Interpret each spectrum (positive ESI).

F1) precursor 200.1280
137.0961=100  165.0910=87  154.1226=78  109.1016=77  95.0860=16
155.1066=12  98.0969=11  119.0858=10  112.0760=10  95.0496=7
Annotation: Likely formula C10H17NO3 ([M+H]+, ion C10H18NO3+). Observed at 530 s.

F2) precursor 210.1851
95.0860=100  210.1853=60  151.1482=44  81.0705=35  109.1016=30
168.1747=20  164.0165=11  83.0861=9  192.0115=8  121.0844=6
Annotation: Fragments: 151.1482 C11H19+, 95.0860 C7H11+. The ion is C13H24NO+. Observed at 534 s.
Structure candidates for C13H23NO [M+H]+, most likely first: N-[(2E,4E)-undeca-2,4-dienyl]acetamide, CCCCCCC=CC=CCNC(C)=O, p=0.12; not listed, p=0.88

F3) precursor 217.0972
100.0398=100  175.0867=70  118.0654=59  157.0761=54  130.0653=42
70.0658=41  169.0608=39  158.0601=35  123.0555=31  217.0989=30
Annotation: Peaks explained: 175.0867 C10H11N2O+, 100.0398 C4H6NO2+. The ion is C12H13N2O2+. Observed at 535 s.

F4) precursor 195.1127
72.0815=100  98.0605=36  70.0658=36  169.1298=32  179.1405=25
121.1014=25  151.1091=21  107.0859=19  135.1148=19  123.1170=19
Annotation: Peaks explained: 123.1170 C9H15+, 121.1014 C9H13+, 107.0859 C8H11+, 98.0605 C5H8NO+, 72.0815 C4H10N+, 70.0658 C4H8N+. Likely formula C10H14N2O2 ([M+H]+, ion C10H15N2O2+). Observed at 535 s.

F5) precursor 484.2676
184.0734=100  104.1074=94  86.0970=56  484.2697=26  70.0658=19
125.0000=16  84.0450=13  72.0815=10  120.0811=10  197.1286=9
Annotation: Fragments: 184.0734 C5H15NO4P+, 104.1074 C5H14NO+, 86.0970 C5H12N+, 70.0658 C4H8N+. Likely formula C21H42NO9P ([M+H]+, ion C21H43NO9P+). Class: Glycerophospholipids. Observed at 537 s.

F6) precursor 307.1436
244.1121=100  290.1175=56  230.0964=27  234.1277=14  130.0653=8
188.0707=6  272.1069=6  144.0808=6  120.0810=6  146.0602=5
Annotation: Main product ions: 290.1175 C19H16NO2+, 244.1121 C18H14N+, 234.1277 C17H16N+, 230.0964 C17H12N+, 188.0707 C11H10NO2+, 130.0653 C9H8N+. The ion is C19H19N2O2+. Observed at 538 s.

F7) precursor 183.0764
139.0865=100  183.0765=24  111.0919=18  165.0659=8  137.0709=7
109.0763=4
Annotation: Fragment formulas: 165.0659 C8H9N2O2+, 139.0865 C7H11N2O+, 137.0709 C7H9N2O+, 111.0919 C6H11N2+. Likely formula C8H10N2O3 ([M+H]+, ion C8H11N2O3+). Observed at 541 s.

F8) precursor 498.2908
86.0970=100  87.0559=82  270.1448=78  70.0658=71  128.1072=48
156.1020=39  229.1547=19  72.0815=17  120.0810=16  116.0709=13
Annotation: Peaks explained: 270.1448 C12H20N3O4+, 87.0559 C3H7N2O+, 86.0970 C5H12N+, 70.0658 C4H8N+. Likely formula C23H39N5O7 ([M+H]+, ion C23H40N5O7+). Observed at 543 s.

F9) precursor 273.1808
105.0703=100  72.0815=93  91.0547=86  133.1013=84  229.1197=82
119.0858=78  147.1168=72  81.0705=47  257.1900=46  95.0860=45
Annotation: Likely formula C13H24N2O4 ([M+H]+, ion C13H25N2O4+). Class: Carboxylic acids and derivatives. Another ion of the same compound would help confirm this. Observed at 549 s.

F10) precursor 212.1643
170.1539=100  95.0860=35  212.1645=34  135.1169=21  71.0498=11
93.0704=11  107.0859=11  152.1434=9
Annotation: Peaks explained: 170.1539 C10H20NO+, 95.0860 C7H11+. The ion is C12H22NO2+. Observed at 561 s.

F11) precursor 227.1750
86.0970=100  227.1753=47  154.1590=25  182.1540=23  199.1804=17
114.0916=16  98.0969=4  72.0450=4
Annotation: Peaks explained: 154.1590 C10H20N+, 86.0970 C5H12N+. The ion is C12H23N2O2+. Class: Carboxylic acids and derivatives. Observed at 562 s.

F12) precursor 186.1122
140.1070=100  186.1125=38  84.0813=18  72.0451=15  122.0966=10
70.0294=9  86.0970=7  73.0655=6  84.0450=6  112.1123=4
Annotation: Main product ions: 140.1070 C8H14NO+, 122.0966 C8H12N+, 84.0813 C5H10N+, 72.0451 C3H6NO+. Likely formula C9H15NO3 ([M+H]+, ion C9H16NO3+). Class: Carboxylic acids and derivatives. Observed at 562 s.

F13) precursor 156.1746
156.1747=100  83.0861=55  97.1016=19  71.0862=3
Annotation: The ion is C10H22N+. Observed at 563 s.

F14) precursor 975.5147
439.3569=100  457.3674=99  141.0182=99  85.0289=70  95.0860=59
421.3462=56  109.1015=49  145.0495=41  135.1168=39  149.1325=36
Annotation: Peaks explained: 457.3674 C30H49O3+, 439.3569 C30H47O2+, 421.3462 C30H45O+, 141.0182 C6H5O4+, 95.0860 C7H11+, 85.0289 C4H5O2+. Likely formula C48H78O20 ([M+H]+, ion C48H79O20+). Observed at 564 s.

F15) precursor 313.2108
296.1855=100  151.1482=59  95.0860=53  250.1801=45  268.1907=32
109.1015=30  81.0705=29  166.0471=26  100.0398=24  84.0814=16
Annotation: Fragments: 296.1855 C16H26NO4+, 151.1482 C11H19+. The ion is C16H29N2O4+. Observed at 564 s.

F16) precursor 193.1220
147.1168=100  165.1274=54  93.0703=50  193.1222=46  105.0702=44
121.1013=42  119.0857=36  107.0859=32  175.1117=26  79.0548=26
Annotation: The ion is C12H17O2+. Observed at 566 s.

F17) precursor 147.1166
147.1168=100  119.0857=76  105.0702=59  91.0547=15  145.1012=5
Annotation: Fragments: 119.0857 C9H11+, 105.0702 C8H9+, 91.0547 C7H7+. The ion is C11H15+. Observed at 566 s.

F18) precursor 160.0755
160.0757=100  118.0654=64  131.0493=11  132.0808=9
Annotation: Assigned ions: 132.0808 C9H10N+, 131.0493 C9H7O+, 118.0654 C8H8N+. The ion is C10H10NO+. Class: Indoles and derivatives. Observed at 566 s.

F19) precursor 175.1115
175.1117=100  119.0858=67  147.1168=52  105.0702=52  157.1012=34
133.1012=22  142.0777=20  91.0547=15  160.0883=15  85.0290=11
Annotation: Assigned ions: 147.1168 C11H15+, 119.0858 C9H11+, 105.0702 C8H9+. The ion is C12H15O+. Possibly an in-source product of F16. Observed at 567 s.

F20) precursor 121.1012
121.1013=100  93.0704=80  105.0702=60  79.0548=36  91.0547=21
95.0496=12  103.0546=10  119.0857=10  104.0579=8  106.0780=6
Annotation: Fragment formulas: 105.0702 C8H9+, 93.0704 C7H9+. The ion is C9H13+. Observed at 567 s.

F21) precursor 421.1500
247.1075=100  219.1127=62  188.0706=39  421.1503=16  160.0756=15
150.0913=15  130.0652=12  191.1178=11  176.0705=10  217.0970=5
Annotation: Fragments: 247.1075 C13H15N2O3+, 219.1127 C12H15N2O2+, 188.0706 C11H10NO2+. The ion is C22H21N4O5+. Class: Carboxylic acids and derivatives. Observed at 567 s.

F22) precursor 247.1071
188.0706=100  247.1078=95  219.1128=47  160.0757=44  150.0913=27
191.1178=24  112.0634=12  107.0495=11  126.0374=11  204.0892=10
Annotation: Fragments: 219.1128 C12H15N2O2+, 188.0706 C11H10NO2+, 160.0757 C10H10NO+, 150.0913 C9H12NO+. The ion is C13H15N2O3+. Observed at 568 s.

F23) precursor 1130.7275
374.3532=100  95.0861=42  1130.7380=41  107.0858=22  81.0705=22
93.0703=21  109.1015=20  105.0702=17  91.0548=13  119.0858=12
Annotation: Peaks explained: 374.3532 C24H44N3+, 107.0858 C8H11+, 95.0861 C7H11+, 81.0705 C6H9+. Likely formula C58H103N3O18 ([M+H]+, ion C58H104N3O18+). Class: Macrolides and analogues. Observed at 569 s.

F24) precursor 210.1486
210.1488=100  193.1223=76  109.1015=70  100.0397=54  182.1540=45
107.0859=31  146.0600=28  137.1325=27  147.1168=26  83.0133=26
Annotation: Main product ions: 193.1223 C12H17O2+, 182.1540 C11H20NO+, 137.1325 C10H17+, 109.1015 C8H13+, 107.0859 C8H11+, 100.0397 C4H6NO2+. The ion is C12H20NO2+. Observed at 569 s.

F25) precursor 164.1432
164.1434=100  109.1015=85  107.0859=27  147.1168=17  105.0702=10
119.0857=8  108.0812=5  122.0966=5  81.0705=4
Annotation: Fragments: 147.1168 C11H15+, 119.0857 C9H11+, 109.1015 C8H13+, 108.0812 C7H10N+, 107.0859 C8H11+, 105.0702 C8H9+. The ion is C11H18N+. Observed at 570 s.

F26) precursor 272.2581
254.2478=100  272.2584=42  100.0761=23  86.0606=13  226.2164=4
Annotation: Main product ions: 254.2478 C16H32NO+, 226.2164 C14H28NO+, 100.0761 C5H10NO+, 86.0606 C4H8NO+. Likely formula C16H33NO2 ([M+H]+, ion C16H34NO2+). Observed at 571 s.
Structure candidates for C16H33NO2 [M+H]+, most likely first: CCCCCCCCCCCCN1CCOC(O)C1 (in silico), p=0.11; not listed, p=0.89

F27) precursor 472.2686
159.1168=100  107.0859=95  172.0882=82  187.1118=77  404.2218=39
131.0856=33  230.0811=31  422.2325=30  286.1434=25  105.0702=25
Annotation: The ion is C27H38NO6+. Observed at 571 s.

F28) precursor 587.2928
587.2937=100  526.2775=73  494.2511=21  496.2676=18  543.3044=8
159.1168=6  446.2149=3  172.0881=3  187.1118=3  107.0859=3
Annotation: Assigned ions: 543.3044 C28H44N2NaO7+, 526.2775 C28H41NNaO7+, 496.2676 C27H39NNaO6+, 494.2511 C27H37NNaO6+, 446.2149 C22H33NNaO7+, 159.1168 C12H15+. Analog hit: Geldanamycin | COc1c(O)cc2c(O)c1C=C(C)CC(OC)C(O)C(C)C=C(C)C(OC(N)=O)C(OC)C=CC=C(C)C(=O)N2 | [M+Na]+ | delta +4.0313 | +H4. (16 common, 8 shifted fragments) So [M+Na]+ of C29H44N2O9. Likely change: four more hydrogens. Treat the relationship as a lead only. Observed at 571 s.

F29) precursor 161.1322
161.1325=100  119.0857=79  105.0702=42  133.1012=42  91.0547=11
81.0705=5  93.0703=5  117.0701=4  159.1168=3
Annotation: Main product ions: 133.1012 C10H13+, 119.0857 C9H11+, 105.0702 C8H9+. The ion is C12H17+. Observed at 571 s.

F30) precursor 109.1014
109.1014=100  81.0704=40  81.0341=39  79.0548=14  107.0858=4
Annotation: Fragment formulas: 81.0704 C6H9+, 79.0548 C6H7+. The ion is C8H13+. Observed at 571 s.

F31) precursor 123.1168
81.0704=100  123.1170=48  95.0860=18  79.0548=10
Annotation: Fragments: 95.0860 C7H11+, 81.0704 C6H9+. The ion is C9H15+. Observed at 572 s.

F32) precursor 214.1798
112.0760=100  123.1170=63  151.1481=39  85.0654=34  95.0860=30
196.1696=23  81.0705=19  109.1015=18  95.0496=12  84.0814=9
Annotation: Assigned ions: 151.1481 C11H19+, 123.1170 C9H15+, 112.0760 C6H10NO+. The ion is C12H24NO2+. Observed at 572 s.

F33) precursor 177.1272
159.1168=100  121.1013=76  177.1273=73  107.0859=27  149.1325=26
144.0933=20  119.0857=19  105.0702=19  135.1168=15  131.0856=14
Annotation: Peaks explained: 159.1168 C12H15+, 121.1013 C9H13+, 107.0859 C8H11+. The ion is C12H17O+. Observed at 574 s.

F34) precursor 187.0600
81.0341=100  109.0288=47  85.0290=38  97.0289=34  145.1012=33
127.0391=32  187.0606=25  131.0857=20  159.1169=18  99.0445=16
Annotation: Peaks explained: 109.0288 C6H5O2+, 97.0289 C5H5O2+, 85.0290 C4H5O2+, 81.0341 C5H5O+. The ion is C8H11O5+. Observed at 578 s.
Structure candidates for C8H12O6 [M+H-H2O]+, most likely first: CC(=O)OC1C2OCC(O2)C(O)C1O, p=0.20; CC(=O)OC1C(O)C2COC(O2)C1O, p=0.18; not listed, p=0.62

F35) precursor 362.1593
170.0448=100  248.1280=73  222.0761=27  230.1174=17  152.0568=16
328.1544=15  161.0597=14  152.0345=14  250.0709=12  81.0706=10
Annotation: Peaks explained: 248.1280 C14H18NO3+, 230.1174 C14H16NO2+, 222.0761 C11H12NO4+, 170.0448 C7H8NO4+, 161.0597 C10H9O2+, 152.0345 C7H6NO3+. The ion is C19H24NO6+. Observed at 584 s.

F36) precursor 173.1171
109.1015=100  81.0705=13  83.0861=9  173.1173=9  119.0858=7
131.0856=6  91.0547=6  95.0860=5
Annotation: Fragments: 109.1015 C8H13+, 83.0861 C6H11+, 81.0705 C6H9+. Likely formula C9H16O3 ([M+H]+, ion C9H17O3+). Observed at 594 s.
Structure candidates for C9H16O3 [M+H]+, most likely first: FA 9:1+1O, O=CCCCCCCCC(=O)O, p=0.07; 8-oxo-nonanoic acid, CC(=O)CCCCCCC(=O)O, p=0.03; not listed, p=0.90

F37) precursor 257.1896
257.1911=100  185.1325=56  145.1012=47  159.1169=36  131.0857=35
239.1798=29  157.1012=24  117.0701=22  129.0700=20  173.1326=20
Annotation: Fragment formulas: 185.1325 C14H17+, 159.1169 C12H15+, 145.1012 C11H13+. The ion is C18H25O+. Observed at 599 s.

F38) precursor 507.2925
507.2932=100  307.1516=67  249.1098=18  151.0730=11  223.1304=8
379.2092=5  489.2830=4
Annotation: Main product ions: 307.1516 C15H24NaO5+, 249.1098 C12H18NaO4+, 223.1304 C11H20NaO3+, 151.0730 C7H12NaO2+. Likely formula C26H44O8 ([M+Na]+, ion C26H44NaO8+). Observed at 605 s.

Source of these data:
Mass spectrometer: Q Exactive
Study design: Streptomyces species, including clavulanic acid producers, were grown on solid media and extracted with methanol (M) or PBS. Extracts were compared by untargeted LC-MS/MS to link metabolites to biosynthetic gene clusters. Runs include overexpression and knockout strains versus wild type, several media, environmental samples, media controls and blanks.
This injection: extract: methanol; run type: medium control; medium: SY
Dataset: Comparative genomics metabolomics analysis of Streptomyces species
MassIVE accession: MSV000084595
